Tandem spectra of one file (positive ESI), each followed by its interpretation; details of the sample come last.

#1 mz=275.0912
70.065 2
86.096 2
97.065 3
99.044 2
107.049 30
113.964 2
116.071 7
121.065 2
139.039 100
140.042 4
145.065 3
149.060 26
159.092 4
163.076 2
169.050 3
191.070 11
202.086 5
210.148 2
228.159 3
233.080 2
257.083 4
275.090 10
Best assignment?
Level 3: C15H14O5 | [M+H]+ | Afzelechin or isomer | Oc1ccc(C2Oc3cc(O)cc(O)c3CC2O)cc1. Belongs to Phenylpropanoids and polyketides / Flavonoids. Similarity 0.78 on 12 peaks. Elutes at 2.4 min.
Fragment ions: m/z 107.049 C7H7O+; m/z 121.065 C8H9O+; m/z 139.039 C7H7O3+; m/z 145.065 C10H9O+; m/z 149.060 C9H9O2+; m/z 163.076 C10H11O2+; m/z 169.050 C8H9O4+; m/z 191.070 C11H11O3+ (loss of C4H4O2); m/z 275.090 precursor

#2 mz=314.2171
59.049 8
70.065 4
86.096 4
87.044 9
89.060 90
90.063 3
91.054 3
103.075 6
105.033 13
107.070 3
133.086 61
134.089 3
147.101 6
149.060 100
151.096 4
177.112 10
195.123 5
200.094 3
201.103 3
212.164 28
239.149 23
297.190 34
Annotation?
Ion formula C13H32NO7+; adduct and structure open. Elutes at 2.5 min.
Fragment ions: m/z 59.049 C3H7O+; m/z 87.044 C4H7O2+; m/z 89.060 C4H9O2+; m/z 103.075 C5H11O2+; m/z 105.033 C7H5O+; m/z 147.101 C7H15O3+; m/z 149.060 C9H9O2+; m/z 151.096 C6H15O4+; m/z 195.123 C8H19O5+; m/z 212.164 C12H22NO2+; m/z 239.149 C10H23O6+ (loss of C3H9NO); m/z 297.190 C13H29O7+ (loss of NH3)

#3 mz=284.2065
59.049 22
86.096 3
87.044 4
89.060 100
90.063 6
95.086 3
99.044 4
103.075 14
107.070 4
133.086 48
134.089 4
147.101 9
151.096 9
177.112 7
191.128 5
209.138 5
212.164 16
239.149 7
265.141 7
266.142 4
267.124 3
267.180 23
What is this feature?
Likely formula C12H26O6 ([M+NH4]+, ion C12H30NO6+). Likely class: Organooxygen compounds. Elutes at 2.6 min.
Structure candidates for C12H26O6 [M+NH4]+, most likely first: CC(CO)OCC(C)OCCOCCOCCO (in silico) 0.05; CC(O)COC(C)COCCOCCOCCO (in silico) 0.05; COCCOCCOCCOCCOC(C)CO 0.03; something else 0.87
Fragment ions: m/z 59.049 C3H7O+; m/z 89.060 C4H9O2+; m/z 99.044 C5H7O2+; m/z 103.075 C5H11O2+; m/z 107.070 C4H11O3+; m/z 147.101 C7H15O3+; m/z 151.096 C6H15O4+; m/z 191.128 C9H19O4+ (loss of C3H11NO2); m/z 209.138 C9H21O5+ (loss of C3H9NO); m/z 212.164 C12H22NO2+ (loss of H8O4); m/z 239.149 C10H23O6+ (loss of C2H7N); m/z 267.180 C12H27O6+ (loss of NH3)

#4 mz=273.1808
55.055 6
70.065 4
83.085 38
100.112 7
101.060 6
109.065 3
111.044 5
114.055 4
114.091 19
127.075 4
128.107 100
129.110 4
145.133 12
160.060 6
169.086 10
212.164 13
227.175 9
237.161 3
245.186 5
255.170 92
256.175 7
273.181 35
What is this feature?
Likely formula C13H24N2O4 ([M+H]+, ion C13H25N2O4+). Elutes at 2.6 min.
Fragment ions: m/z 55.055 C4H7+; m/z 83.085 C6H11+; m/z 100.112 C6H14N+; m/z 101.060 C5H9O2+; m/z 111.044 C6H7O2+; m/z 114.091 C6H12NO+; m/z 127.075 C7H11O2+; m/z 128.107 C7H14NO+; m/z 145.133 C7H17N2O+; m/z 160.060 C6H10NO4+; m/z 169.086 C9H13O3+; m/z 212.164 C12H22NO2+ (loss of CH3NO2); m/z 227.175 C12H23N2O2+ (loss of CH2O2); m/z 245.186 C12H25N2O3+ (loss of CO); m/z 255.170 C13H23N2O3+ (loss of H2O); m/z 273.181 precursor

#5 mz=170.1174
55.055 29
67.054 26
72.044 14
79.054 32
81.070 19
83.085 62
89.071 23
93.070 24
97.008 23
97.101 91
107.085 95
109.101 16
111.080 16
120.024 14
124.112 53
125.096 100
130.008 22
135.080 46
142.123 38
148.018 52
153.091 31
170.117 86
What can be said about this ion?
Ion formula C9H16NO2+; adduct and structure open. Elutes at 2.6 min.
Fragment ions: m/z 55.055 C4H7+; m/z 67.054 C5H7+; m/z 72.044 C3H6NO+ (loss of C6H10O); m/z 79.054 C6H7+ (loss of C3H9NO2); m/z 81.070 C6H9+ (loss of C3H7NO2); m/z 83.085 C6H11+ (loss of C3H5NO2); m/z 93.070 C7H9+ (loss of C2H7NO2); m/z 97.101 C7H13+ (loss of C2H3NO2); m/z 107.085 C8H11+ (loss of CH5NO2); m/z 109.101 C8H13+ (loss of CH3NO2); m/z 111.080 C7H11O+ (loss of C2H5NO); m/z 124.112 C8H14N+ (loss of CH2O2); m/z 125.096 C8H13O+ (loss of CH3NO); m/z 135.080 C9H11O+ (loss of H2O + NH3); m/z 142.123 C8H16NO+ (loss of CO); m/z 153.091 C9H13O2+ (loss of NH3); m/z 170.117 precursor

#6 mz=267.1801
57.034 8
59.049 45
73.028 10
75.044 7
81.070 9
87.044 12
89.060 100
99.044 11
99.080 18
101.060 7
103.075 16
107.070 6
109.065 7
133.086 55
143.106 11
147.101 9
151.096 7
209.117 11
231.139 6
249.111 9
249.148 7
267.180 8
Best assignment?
Likely formula C12H26O6 ([M+H]+, ion C12H27O6+). Elutes at 2.7 min.
Fragment ions: m/z 57.034 C3H5O+; m/z 59.049 C3H7O+; m/z 73.028 C3H5O2+; m/z 75.044 C3H7O2+; m/z 81.070 C6H9+; m/z 87.044 C4H7O2+; m/z 89.060 C4H9O2+; m/z 99.044 C5H7O2+; m/z 99.080 C6H11O+; m/z 101.060 C5H9O2+; m/z 103.075 C5H11O2+; m/z 107.070 C4H11O3+; m/z 109.065 C7H9O+; m/z 143.106 C8H15O2+; m/z 147.101 C7H15O3+; m/z 151.096 C6H15O4+; m/z 267.180 precursor

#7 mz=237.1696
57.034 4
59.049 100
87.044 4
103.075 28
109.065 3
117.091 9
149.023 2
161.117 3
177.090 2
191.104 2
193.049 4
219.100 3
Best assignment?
Likely formula C11H24O5 ([M+H]+, ion C11H25O5+). Likely class: Organooxygen compounds. Elutes at 2.8 min.
Fragment ions: m/z 57.034 C3H5O+; m/z 59.049 C3H7O+; m/z 87.044 C4H7O2+; m/z 103.075 C5H11O2+; m/z 117.091 C6H13O2+

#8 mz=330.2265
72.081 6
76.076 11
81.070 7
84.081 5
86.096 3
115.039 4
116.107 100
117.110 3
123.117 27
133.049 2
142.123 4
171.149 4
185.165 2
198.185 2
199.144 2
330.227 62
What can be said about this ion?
Likely formula C17H31NO5 ([M+H]+, ion C17H32NO5+). Likely class: Fatty Acyls. Elutes at 2.8 min.
Structure candidates for C17H31NO5 [M+H]+, most likely first: COCCN1C(C)(C)CC(OC(=O)CCCC(=O)O)CC1(C)C (in silico) 0.09; COCCN1C(C)(C)CC(OC(=O)CCC(=O)OC)CC1(C)C (in silico) 0.06; something else 0.85
Fragment ions: m/z 72.081 C4H10N+; m/z 76.076 C3H10NO+; m/z 81.070 C6H9+; m/z 84.081 C5H10N+; m/z 115.039 C5H7O3+; m/z 116.107 C6H14NO+; m/z 123.117 C9H15+; m/z 142.123 C8H16NO+; m/z 330.227 precursor

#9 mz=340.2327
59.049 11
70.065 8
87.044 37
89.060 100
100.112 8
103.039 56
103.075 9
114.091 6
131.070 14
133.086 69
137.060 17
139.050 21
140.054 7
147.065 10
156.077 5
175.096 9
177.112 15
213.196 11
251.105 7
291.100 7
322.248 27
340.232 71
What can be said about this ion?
Ion formula C15H34NO7+; adduct and structure open. This ion alone may not settle the call. Elutes at 2.8 min.
Fragment ions: m/z 59.049 C3H7O+; m/z 70.065 C4H8N+; m/z 87.044 C4H7O2+; m/z 89.060 C4H9O2+; m/z 100.112 C6H14N+; m/z 103.039 C4H7O3+; m/z 103.075 C5H11O2+; m/z 114.091 C6H12NO+; m/z 131.070 C6H11O3+; m/z 137.060 C8H9O2+; m/z 147.065 C6H11O4+; m/z 175.096 C8H15O4+; m/z 177.112 C8H17O4+; m/z 340.232 precursor

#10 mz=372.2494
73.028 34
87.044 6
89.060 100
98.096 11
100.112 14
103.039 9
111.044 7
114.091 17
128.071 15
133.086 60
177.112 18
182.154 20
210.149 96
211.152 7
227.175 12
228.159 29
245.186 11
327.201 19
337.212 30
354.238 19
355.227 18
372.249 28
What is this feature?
Likely formula C18H33N3O5 ([M+H]+, ion C18H34N3O5+). Likely class: Fatty Acyls. Elutes at 2.8 min.
Structure candidates for C18H33N3O5 [M+H]+, most likely first: NC(=O)CCCCC(=O)NCCCCCCNC(=O)CCCCC(=O)O (in silico) 0.12; something else 0.88
Fragment ions: m/z 73.028 C3H5O2+; m/z 87.044 C4H7O2+; m/z 98.096 C6H12N+; m/z 100.112 C6H14N+; m/z 103.039 C4H7O3+; m/z 111.044 C6H7O2+; m/z 114.091 C6H12NO+; m/z 128.071 C6H10NO2+; m/z 182.154 C11H20NO+; m/z 210.149 C12H20NO2+; m/z 227.175 C12H23N2O2+; m/z 228.159 C12H22NO3+; m/z 245.186 C12H25N2O3+; m/z 337.212 C18H29N2O4+ (loss of H2O + NH3); m/z 354.238 C18H32N3O4+ (loss of H2O); m/z 372.249 precursor

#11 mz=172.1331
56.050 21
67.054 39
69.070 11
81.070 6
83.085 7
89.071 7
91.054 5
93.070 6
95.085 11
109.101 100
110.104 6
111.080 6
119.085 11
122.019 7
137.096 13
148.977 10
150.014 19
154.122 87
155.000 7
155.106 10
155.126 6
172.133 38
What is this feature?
Ion formula C9H18NO2+; adduct and structure open. Elutes at 2.8 min.
Fragment ions: m/z 56.050 C3H6N+; m/z 67.054 C5H7+; m/z 69.070 C5H9+; m/z 81.070 C6H9+ (loss of C3H9NO2); m/z 83.085 C6H11+ (loss of C3H7NO2); m/z 91.054 C7H7+ (loss of C2H11NO2); m/z 93.070 C7H9+ (loss of C2H9NO2); m/z 95.085 C7H11+ (loss of C2H7NO2); m/z 109.101 C8H13+ (loss of CH5NO2); m/z 111.080 C7H11O+ (loss of C2H7NO); m/z 119.085 C9H11+ (loss of 2 H2O + NH3); m/z 137.096 C9H13O+ (loss of H2O + NH3); m/z 154.122 C9H16NO+ (loss of H2O); m/z 155.106 C9H15O2+ (loss of NH3); m/z 172.133 precursor

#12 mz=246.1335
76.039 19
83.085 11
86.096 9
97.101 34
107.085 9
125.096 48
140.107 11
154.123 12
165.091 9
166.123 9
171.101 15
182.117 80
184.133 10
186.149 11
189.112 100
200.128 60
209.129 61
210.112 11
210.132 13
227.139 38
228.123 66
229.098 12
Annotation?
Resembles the [M+H]+ spectrum of Suberyl glycine (O=C(O)CCCCCCC(=O)NCC(=O)O, m/z 232.1179); the precursor differs by +CH2. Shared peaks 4, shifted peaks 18. So [M+H]+ of C11H19NO5. The link is tentative. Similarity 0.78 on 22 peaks. Elutes at 2.9 min.
Fragment ions: m/z 76.039 C2H6NO2+; m/z 83.085 C6H11+; m/z 97.101 C7H13+; m/z 107.085 C8H11+; m/z 125.096 C8H13O+; m/z 140.107 C8H14NO+; m/z 154.123 C9H16NO+ (loss of C2H4O4); m/z 165.091 C10H13O2+ (loss of CH7NO3); m/z 171.101 C9H15O3+ (loss of C2H5NO2); m/z 182.117 C10H16NO2+ (loss of CH2O2 + H2O); m/z 189.112 C9H17O4+ (loss of C2H3NO); m/z 200.128 C10H18NO3+ (loss of CH2O2); m/z 210.112 C11H16NO3+ (loss of 2 H2O); m/z 228.123 C11H18NO4+ (loss of H2O)

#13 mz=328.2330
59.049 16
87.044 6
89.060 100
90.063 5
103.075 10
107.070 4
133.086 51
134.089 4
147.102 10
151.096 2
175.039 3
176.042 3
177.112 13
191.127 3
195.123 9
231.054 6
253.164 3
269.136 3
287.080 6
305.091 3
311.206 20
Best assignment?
Likely formula C14H30O7 ([M+NH4]+, ion C14H34NO7+). Likely class: Organooxygen compounds. Elutes at 2.9 min.
Structure candidates for C14H30O7 [M+NH4]+, most likely first: OCCCOCCOCCOCCOCCOCCCO 0.10; OCCCOCCCOCCOCCOCCOCCO (in silico) 0.05; CC(O)COC(C)COCCOCCOCCOCCO (in silico) 0.04; something else 0.81
Fragment ions: m/z 59.049 C3H7O+; m/z 87.044 C4H7O2+; m/z 89.060 C4H9O2+; m/z 103.075 C5H11O2+; m/z 147.102 C7H15O3+; m/z 177.112 C8H17O4+; m/z 195.123 C8H19O5+; m/z 311.206 C14H31O7+ (loss of NH3)

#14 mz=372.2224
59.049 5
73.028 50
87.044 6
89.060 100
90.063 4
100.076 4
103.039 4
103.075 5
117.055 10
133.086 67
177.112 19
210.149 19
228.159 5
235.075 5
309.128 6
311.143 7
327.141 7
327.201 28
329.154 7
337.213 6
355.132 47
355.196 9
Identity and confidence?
Likely formula C15H30O9 ([M+NH4]+, ion C15H34NO9+). Likely class: Carboxylic acids and derivatives. Elutes at 2.9 min.
Structure candidates for C15H30O9 [M+NH4]+, most likely first: O=C(O)CCOCCOCCOCCOCCOCCOCCO 0.12; O=COCCOCCOCCOCCOCCOCCOCCO (in silico) 0.09; something else 0.79
Fragment ions: m/z 59.049 C3H7O+; m/z 73.028 C3H5O2+; m/z 87.044 C4H7O2+; m/z 89.060 C4H9O2+; m/z 103.039 C4H7O3+; m/z 103.075 C5H11O2+; m/z 117.055 C5H9O3+; m/z 177.112 C8H17O4+; m/z 210.149 C12H20NO2+; m/z 228.159 C12H22NO3+; m/z 327.201 C14H31O8+ (loss of CH3NO); m/z 355.196 C15H31O9+ (loss of NH3)

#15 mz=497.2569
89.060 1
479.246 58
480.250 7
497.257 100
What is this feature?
No annotation. Elutes at 2.9 min.

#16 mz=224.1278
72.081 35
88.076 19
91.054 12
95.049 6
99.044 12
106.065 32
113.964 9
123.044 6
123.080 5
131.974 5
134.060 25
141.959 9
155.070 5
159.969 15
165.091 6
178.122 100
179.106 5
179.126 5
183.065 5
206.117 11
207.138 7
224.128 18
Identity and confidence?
Ion formula C12H18NO3+; adduct and structure open. Elutes at 2.9 min.
Fragment ions: m/z 72.081 C4H10N+; m/z 88.076 C4H10NO+; m/z 91.054 C7H7+; m/z 95.049 C6H7O+; m/z 99.044 C5H7O2+; m/z 106.065 C7H8N+; m/z 123.044 C7H7O2+; m/z 123.080 C8H11O+; m/z 134.060 C8H8NO+ (loss of C4H10O2); m/z 155.070 C8H11O3+ (loss of C4H7N); m/z 165.091 C10H13O2+ (loss of C2H5NO); m/z 178.122 C11H16NO+ (loss of CH2O2); m/z 179.106 C11H15O2+ (loss of CH3NO); m/z 206.117 C12H16NO2+ (loss of H2O); m/z 224.128 precursor

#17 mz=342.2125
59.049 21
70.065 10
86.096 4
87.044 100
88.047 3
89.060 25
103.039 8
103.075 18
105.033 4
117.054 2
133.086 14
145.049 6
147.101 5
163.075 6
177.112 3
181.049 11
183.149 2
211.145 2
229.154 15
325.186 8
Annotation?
Likely formula C14H28O8 ([M+NH4]+, ion C14H32NO8+). Elutes at 2.9 min.
Structure candidates for C14H28O8 [M+NH4]+, most likely first: COCCOCCOCCOCCOCCOCC(=O)OC 0.19; formylmethyl hexaethylene glycol, O=CCOCCOCCOCCOCCOCCOCCO 0.04; COC(=O)CCOCCOCCOCCOCCOCCO 0.04; something else 0.73
Fragment ions: m/z 59.049 C3H7O+; m/z 87.044 C4H7O2+; m/z 89.060 C4H9O2+; m/z 103.039 C4H7O3+; m/z 103.075 C5H11O2+; m/z 145.049 C6H9O4+; m/z 147.101 C7H15O3+; m/z 163.075 C10H11O2+; m/z 181.049 C9H9O4+; m/z 325.186 C14H29O8+ (loss of NH3)

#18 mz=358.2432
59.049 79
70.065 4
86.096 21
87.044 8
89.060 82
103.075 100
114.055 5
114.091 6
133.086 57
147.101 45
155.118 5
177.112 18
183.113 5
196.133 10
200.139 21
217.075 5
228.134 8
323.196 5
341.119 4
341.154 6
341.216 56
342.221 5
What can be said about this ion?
Ion formula C15H36NO8+; adduct and structure open. Likely class: Organooxygen compounds. Elutes at 2.9 min.
Fragment ions: m/z 59.049 C3H7O+; m/z 87.044 C4H7O2+; m/z 89.060 C4H9O2+; m/z 103.075 C5H11O2+; m/z 147.101 C7H15O3+; m/z 177.112 C8H17O4+; m/z 196.133 C11H18NO2+; m/z 341.216 C15H33O8+ (loss of NH3)

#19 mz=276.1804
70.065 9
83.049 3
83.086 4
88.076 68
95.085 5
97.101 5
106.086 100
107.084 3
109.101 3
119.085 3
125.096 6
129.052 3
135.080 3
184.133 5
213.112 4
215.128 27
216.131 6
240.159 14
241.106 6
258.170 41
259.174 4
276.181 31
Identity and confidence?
Likely formula C13H25NO5 ([M+H]+, ion C13H26NO5+). Elutes at 2.9 min.
Structure candidates for C13H25NO5 [M+H]+, most likely first: O=C(O)CCCCCCCC(=O)OCCNCCO (in silico) 0.19; O=C(O)CCCCCCCC(=O)N(CCO)CCO (in silico) 0.05; something else 0.76
Fragment ions: m/z 70.065 C4H8N+; m/z 88.076 C4H10NO+; m/z 95.085 C7H11+; m/z 97.101 C7H13+; m/z 106.086 C4H12NO2+; m/z 125.096 C8H13O+; m/z 184.133 C10H18NO2+ (loss of C3H8O3); m/z 215.128 C11H19O4+ (loss of C2H7NO); m/z 240.159 C13H22NO3+ (loss of 2 H2O); m/z 258.170 C13H24NO4+ (loss of H2O); m/z 276.181 precursor

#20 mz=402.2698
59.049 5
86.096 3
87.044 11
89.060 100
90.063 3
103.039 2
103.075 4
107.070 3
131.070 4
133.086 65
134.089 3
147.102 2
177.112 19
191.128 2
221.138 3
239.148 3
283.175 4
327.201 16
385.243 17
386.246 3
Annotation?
Likely formula C17H36O9 ([M+NH4]+, ion C17H40NO9+). Likely class: Organooxygen compounds. Elutes at 2.9 min.
Structure candidates for C17H36O9 [M+NH4]+, most likely first: COCCOCCOCCOCCOCCOCCOCCOCCO 0.23; OCCOCCOCCOCCCOCCOCCOCCOCCO (in silico) 0.06; OCCOCCOCCCOCCOCCOCCOCCOCCO (in silico) 0.03; something else 0.68
Fragment ions: m/z 59.049 C3H7O+; m/z 87.044 C4H7O2+; m/z 89.060 C4H9O2+; m/z 177.112 C8H17O4+; m/z 327.201 C14H31O8+ (loss of C3H9NO); m/z 385.243 C17H37O9+ (loss of NH3)

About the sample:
Source given for the study: built environment
Mass spectrometer: Q Exactive
Extract: 50% ethanol
Setting: research building
Material: linoleum surface swab
Surface location: elevatorFloor
Method: C18 positive ESI Q Exactive Plus
Data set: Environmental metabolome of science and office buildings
Tags: built environment
MassIVE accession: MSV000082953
